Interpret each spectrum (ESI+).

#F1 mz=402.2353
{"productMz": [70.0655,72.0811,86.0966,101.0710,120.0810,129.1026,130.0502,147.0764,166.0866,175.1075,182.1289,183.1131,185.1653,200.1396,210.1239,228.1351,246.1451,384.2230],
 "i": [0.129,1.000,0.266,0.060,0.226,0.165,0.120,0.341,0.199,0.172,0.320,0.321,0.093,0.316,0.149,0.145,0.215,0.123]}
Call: C17H32N5O6+; most likely C17H31N5O6 as [M+H]+. No structure assigned. tR 1.0 min.
Possible structures for C17H31N5O6 [M+H]+ (probability): 19% CC(C)C(NC(=O)C(N)CCC(N)=O)C(=O)NC(C(=O)NCC(=O)O)C(C)C (in silico); 81% other

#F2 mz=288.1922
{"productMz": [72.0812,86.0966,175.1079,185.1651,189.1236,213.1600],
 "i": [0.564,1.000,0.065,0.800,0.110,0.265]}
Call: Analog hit: Leucylvaline | CC(C)CC(N)C(=O)NC(C(=O)O)C(C)C | [M+H]+ | delta +57.0215 | +C2H3NO. 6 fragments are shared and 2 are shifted. That gives C13H25N3O4 ([M+H]+). The scaffold is a hypothesis. tR 1.0 min.

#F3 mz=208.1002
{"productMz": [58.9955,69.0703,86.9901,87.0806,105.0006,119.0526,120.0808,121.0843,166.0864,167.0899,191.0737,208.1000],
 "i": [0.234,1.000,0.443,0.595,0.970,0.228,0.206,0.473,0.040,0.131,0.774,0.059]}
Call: Composition C8H18NO3S+; not identified further. tR 1.1 min.

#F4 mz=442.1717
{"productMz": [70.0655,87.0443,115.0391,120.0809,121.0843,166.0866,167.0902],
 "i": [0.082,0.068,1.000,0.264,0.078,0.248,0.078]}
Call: C20H28NO10+; most likely C20H27NO10 as [M+H]+. No structure assigned. Class: Carboxylic acids and derivatives. tR 1.1 min.
Possible structures (probability): 9% O=C(CCCC(=O)OC1OC(CO)C(O)C(O)C1O)NC(Cc1ccccc1)C(=O)O as [M+H]+ (in silico); 5% C=C(C(=O)OCC1OC(OC(=O)C=Cc2ccccc2)C(O)C(O)C1O)C(O)CO as [M+NH4]+; 3% COC(=O)CCC(=O)NC(Cc1ccccc1)C(=O)OC1OC(CO)C(O)C(O)C1O as [M+H]+ (in silico); 83% other

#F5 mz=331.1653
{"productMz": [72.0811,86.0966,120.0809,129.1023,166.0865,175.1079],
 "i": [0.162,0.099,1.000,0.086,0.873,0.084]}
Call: Composition C18H23N2O4+; not identified further. tR 1.1 min.

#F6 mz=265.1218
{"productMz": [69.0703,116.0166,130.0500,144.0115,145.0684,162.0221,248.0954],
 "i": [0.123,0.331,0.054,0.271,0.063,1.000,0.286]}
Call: Composition C10H21N2O4S+; not identified further. Class: Carboxylic acids and derivatives. tR 1.1 min.
Possible structures for C10H20N2O4S [M+H]+ (probability): 17% 3-methylbutanol-cysteinylglycinezwitterion, CC(C)(CCO)SCC(N)C(=O)NCC(=O)O; 83% other

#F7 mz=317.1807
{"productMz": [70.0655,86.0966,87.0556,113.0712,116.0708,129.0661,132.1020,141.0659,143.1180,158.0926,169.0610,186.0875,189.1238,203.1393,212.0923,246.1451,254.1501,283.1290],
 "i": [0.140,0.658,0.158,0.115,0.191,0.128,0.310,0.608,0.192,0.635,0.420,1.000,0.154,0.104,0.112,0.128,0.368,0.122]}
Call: C13H25N4O5+; most likely C13H24N4O5 as [M+H]+. No structure assigned. Class: Polypeptides. tR 1.2 min.
Possible structures for C13H24N4O5 [M+H]+ (probability): 14% Ala-Asn-Leu, CC(C)CC(NC(=O)C(CC(N)=O)NC(=O)C(C)N)C(=O)O; 7% Ala-Asn-Ile, CCC(C)C(NC(=O)C(CC(N)=O)NC(=O)C(C)N)C(=O)O; 79% other

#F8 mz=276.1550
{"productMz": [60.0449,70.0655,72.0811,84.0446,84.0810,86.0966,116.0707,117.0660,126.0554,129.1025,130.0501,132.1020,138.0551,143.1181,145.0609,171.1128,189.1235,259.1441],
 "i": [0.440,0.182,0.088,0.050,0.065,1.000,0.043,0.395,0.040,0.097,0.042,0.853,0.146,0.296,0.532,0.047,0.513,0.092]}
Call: C11H22N3O5+; most likely C11H21N3O5 as [M+H]+. No structure assigned. Class: Carboxylic acids and derivatives. tR 1.2 min.
Possible structures for C11H21N3O5 [M+H]+ (probability): 45% Ser-Gly-Leu, CC(C)CC(NC(=O)CNC(=O)C(N)CO)C(=O)O; 5% Ser-Gly-Ile, CCC(C)C(NC(=O)CNC(=O)C(N)CO)C(=O)O; 50% other

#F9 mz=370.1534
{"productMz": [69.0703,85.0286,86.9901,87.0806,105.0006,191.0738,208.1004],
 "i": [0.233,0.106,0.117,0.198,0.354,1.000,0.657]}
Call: C14H28NO8S+; most likely C14H27NO8S as [M+H]+. No structure assigned. tR 1.2 min.

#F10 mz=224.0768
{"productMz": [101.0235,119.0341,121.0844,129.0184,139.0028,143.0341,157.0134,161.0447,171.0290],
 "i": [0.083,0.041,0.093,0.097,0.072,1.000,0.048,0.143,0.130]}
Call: C7H14NO7+; most likely C7H10O7 as [M+NH4]+. No structure assigned. Class: Carboxylic acids and derivatives. tR 1.2 min.
Possible structures for C7H10O7 [M+NH4]+ (probability): 12% 3-Hydroxy-3-(methoxycarbonyl)pentanedioic acid, COC(=O)C(O)(CC(=O)O)CC(=O)O; 8% 2-hydroxy-2-(2-methoxy-2-oxoethyl)butanedioic acid, COC(=O)CC(O)(CC(=O)O)C(=O)O; 80% other

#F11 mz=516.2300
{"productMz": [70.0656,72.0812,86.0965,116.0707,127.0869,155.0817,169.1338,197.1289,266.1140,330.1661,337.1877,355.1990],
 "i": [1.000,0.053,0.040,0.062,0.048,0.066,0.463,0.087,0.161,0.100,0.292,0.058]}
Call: C21H34N5O10+; most likely C21H33N5O10 as [M+H]+. No structure assigned. tR 1.2 min.
Possible structures for C21H33N5O10 [M+H]+ (probability): 17% CC(C)C(NC(=O)C1CCCN1C(=O)CNC(=O)C(N)CCC(=O)O)C(=O)NC(CC(=O)O)C(=O)O (in silico); 83% other

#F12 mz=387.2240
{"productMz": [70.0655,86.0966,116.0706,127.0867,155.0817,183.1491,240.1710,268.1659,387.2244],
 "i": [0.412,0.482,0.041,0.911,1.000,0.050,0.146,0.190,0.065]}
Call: C17H31N4O6+; most likely C17H30N4O6 as [M+H]+. No structure assigned. tR 1.2 min.
Possible structures for C17H30N4O6 [M+H]+ (probability): 12% CCC(C)C(NC(=O)C1CCCN1C(=O)CN)C(=O)NC(C(=O)O)C(C)O (in silico); 88% other

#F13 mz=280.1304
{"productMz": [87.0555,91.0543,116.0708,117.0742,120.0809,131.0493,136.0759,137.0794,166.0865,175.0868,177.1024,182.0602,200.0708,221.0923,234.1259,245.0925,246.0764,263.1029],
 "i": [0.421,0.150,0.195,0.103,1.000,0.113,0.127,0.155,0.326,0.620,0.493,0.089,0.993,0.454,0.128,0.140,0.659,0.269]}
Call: Level 2: asparaginyl-phenylalanine | C13H17N3O4 | [M+H]+ | NC(=O)CC(N)C(=O)NC(Cc1ccccc1)C(=O)O. tR 1.2 min.

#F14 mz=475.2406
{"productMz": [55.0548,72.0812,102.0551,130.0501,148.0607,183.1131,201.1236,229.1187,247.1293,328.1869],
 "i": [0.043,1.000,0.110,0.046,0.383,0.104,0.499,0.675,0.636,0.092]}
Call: C20H35N4O9+; most likely C20H34N4O9 as [M+H]+. No structure assigned. Class: Polypeptides. tR 1.3 min.
Possible structures for C20H34N4O9 [M+H]+ (probability): 20% CC(C)C(NC(=O)C(N)CCC(=O)O)C(=O)NC(C(=O)NC(CCC(=O)O)C(=O)O)C(C)C (in silico); 80% other

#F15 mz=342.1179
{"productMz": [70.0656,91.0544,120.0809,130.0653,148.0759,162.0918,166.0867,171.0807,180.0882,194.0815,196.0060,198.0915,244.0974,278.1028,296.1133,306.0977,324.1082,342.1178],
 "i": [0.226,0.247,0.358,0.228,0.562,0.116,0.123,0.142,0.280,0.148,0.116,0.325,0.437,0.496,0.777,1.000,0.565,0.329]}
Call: C15H20NO8+; most likely C15H19NO8 as [M+H]+. No structure assigned. tR 1.3 min.
Possible structures for C15H19NO8 [M+H]+ (probability): 15% O=C(O)C(Cc1ccccc1)NC(=O)C1OC(O)C(O)C(O)C1O (in silico); 5% O=C(O)C(Cc1ccccc1)NCC(=O)C(O)C(O)C(O)C(=O)O; 80% other

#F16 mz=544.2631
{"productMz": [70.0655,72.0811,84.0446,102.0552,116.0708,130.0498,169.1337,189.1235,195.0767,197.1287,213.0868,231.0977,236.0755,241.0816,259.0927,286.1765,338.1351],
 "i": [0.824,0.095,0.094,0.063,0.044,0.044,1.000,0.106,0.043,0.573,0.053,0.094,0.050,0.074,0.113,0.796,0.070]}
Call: C23H38N5O10+; most likely C23H37N5O10 as [M+H]+. No structure assigned. tR 1.3 min.
Possible structures for C23H37N5O10 [M+H]+ (probability): 12% CC(NC(=O)C(NC(=O)C1CCCN1C(=O)C(CCC(=O)O)NC(=O)C(N)CCC(=O)O)C(C)C)C(=O)O (in silico); 88% other

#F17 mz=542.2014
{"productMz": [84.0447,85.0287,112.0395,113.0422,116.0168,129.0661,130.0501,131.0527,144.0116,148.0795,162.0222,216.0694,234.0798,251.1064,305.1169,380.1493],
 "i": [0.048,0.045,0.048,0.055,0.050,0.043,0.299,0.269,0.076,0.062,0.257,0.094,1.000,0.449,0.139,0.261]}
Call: C20H36N3O12S+; most likely C20H35N3O12S as [M+H]+. No structure assigned. tR 1.3 min.

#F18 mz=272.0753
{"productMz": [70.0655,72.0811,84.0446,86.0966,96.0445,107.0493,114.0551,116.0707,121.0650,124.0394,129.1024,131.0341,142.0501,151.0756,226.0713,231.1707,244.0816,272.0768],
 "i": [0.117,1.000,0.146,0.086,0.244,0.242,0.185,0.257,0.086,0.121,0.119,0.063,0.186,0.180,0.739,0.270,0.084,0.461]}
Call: Composition C11H14NO7+; not identified further. tR 1.3 min.

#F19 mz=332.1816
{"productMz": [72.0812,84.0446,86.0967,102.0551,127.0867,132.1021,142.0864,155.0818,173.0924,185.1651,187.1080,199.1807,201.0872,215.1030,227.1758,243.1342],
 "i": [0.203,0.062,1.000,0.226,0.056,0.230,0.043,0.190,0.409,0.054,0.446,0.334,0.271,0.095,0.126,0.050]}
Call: C14H26N3O6+; most likely C14H25N3O6 as [M+H]+. No structure assigned. tR 1.3 min.
Possible structures for C14H25N3O6 [M+H]+ (probability): 15% Asp-Val-Val, CC(C)C(NC(=O)C(NC(=O)C(N)CC(=O)O)C(C)C)C(=O)O; 85% other

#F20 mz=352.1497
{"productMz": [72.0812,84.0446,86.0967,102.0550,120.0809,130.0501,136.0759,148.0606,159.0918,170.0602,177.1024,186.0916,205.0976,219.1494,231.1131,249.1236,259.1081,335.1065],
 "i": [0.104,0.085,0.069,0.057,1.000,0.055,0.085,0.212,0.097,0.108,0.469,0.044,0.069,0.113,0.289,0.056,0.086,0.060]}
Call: C16H22N3O6+; most likely C16H21N3O6 as [M+H]+. No structure assigned. tR 1.3 min.
Possible structures for C16H21N3O6 [M+H]+ (probability): 5% Gly-Phe-Glu, NCC(=O)NC(Cc1ccccc1)C(=O)NC(CCC(=O)O)C(=O)O; 5% Phe-Gly-Glu, NC(Cc1ccccc1)C(=O)NCC(=O)NC(CCC(=O)O)C(=O)O; 90% other

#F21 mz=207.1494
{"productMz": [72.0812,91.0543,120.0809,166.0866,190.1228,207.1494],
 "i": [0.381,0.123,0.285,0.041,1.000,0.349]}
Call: C12H19N2O+; most likely C12H18N2O as [M+H]+. No structure assigned. Class: Benzene and substituted derivatives. tR 1.3 min.
Possible structures for C12H18N2O [M+H]+ (probability): 22% N-(4-aminobutyl)-2-phenylacetamide, NCCCCNC(=O)Cc1ccccc1 (in silico); 78% other

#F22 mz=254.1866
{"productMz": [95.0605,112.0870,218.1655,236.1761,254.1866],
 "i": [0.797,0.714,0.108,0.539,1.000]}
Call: Level 3: related to the [M+H]+ ion of 3-hydroxynonanoyl histamine, CCCCCCC(O)CC(=O)NCCc1c[nH]cn1, with -CH2 (-14.0157 Da). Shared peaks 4, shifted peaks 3. So [M+H]+ of C13H23N3O2. Most simply one CH2 fewer (demethylated form or lower homolog), position undetermined. The scaffold is a hypothesis. tR 1.4 min.

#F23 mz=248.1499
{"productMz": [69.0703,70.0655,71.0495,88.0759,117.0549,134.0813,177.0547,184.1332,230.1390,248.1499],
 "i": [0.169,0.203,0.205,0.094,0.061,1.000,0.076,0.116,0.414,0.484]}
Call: C11H22NO5+; most likely C11H21NO5 as [M+H]+. No structure assigned. tR 1.4 min.

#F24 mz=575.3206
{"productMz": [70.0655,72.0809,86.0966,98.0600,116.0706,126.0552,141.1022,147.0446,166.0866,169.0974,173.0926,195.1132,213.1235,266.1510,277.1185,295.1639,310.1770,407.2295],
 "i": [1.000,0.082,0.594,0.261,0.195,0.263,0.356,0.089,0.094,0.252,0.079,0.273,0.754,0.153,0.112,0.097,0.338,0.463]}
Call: C28H43N6O7+; most likely C28H42N6O7 as [M+H]+. No structure assigned. tR 1.4 min.
Possible structures for C28H42N6O7 [M+H]+ (probability): 52% CC(NC(=O)C1CCCN1)C(=O)N1CCCC1C(=O)N1CCCC1C(=O)N1CCCC1C(=O)N1CCCC1C(=O)O; 4% CC(N)C(=O)N1CCCC1C(=O)N1CCCC1C(=O)N1CCCC1C(=O)N1CCCC1C(=O)N1CCCC1C(=O)O (in silico); 44% other

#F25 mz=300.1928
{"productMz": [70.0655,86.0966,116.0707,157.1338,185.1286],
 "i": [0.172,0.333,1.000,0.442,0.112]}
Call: C14H26N3O4+; most likely C14H25N3O4 as [M+H]+. No structure assigned. tR 1.5 min.
Possible structures for C14H25N3O4 [M+H]+ (probability): 11% Ala-Ile-Pro, CCC(C)C(NC(=O)C(C)N)C(=O)N1CCCC1C(=O)O; 9% Ala-Leu-Pro, CC(C)CC(NC(=O)C(C)N)C(=O)N1CCCC1C(=O)O; 80% other

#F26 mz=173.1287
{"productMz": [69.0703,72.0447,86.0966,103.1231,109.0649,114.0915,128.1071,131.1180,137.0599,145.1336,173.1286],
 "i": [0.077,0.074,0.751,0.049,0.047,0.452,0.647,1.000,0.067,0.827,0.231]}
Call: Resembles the [M+H]+ spectrum of a known compound (CCC(=O)NCCCCCNC(C)=O, m/z 201.1598); the precursor differs by -C2H4. (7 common, 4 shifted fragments) So [M+H]+ of C8H16N2O2. The scaffold is a hypothesis. tR 1.5 min.

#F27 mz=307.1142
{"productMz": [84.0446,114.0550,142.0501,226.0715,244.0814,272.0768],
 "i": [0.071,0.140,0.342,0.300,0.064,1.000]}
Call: C11H19N2O8+; most likely C11H15NO8 as [M+NH4]+. No structure assigned. tR 1.5 min.

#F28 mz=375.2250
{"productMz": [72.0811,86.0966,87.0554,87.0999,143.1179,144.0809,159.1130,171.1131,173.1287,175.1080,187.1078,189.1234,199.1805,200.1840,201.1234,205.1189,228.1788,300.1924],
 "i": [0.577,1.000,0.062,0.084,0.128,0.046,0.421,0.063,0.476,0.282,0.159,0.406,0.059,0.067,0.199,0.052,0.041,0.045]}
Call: C16H31N4O6+; most likely C16H30N4O6 as [M+H]+. No structure assigned. tR 1.5 min.
Possible structures for C16H30N4O6 [M+H]+ (probability): 7% CCC(C)C(NC(=O)C(N)CO)C(=O)NC(C(=O)NCC(=O)O)C(C)C (in silico); 5% CC(C)CC(NC(=O)C(N)CO)C(=O)NC(C(=O)NCC(=O)O)C(C)C (in silico); 88% other

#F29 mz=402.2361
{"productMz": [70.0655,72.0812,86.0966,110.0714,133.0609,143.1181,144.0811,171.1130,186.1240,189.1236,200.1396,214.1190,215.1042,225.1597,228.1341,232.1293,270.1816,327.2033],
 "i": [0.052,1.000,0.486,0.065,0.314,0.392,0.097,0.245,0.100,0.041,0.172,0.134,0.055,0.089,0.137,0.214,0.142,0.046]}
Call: C17H32N5O6+; most likely C17H31N5O6 as [M+H]+. No structure assigned. tR 1.5 min.

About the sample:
Instrument: Q Exactive
Study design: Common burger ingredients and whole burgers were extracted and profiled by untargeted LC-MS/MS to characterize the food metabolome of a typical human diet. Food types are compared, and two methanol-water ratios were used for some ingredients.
Extract: methanol-water 1:1
Method: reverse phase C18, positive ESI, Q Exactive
Material: Tomato
Study: Burger ingredients common human diet
Keywords: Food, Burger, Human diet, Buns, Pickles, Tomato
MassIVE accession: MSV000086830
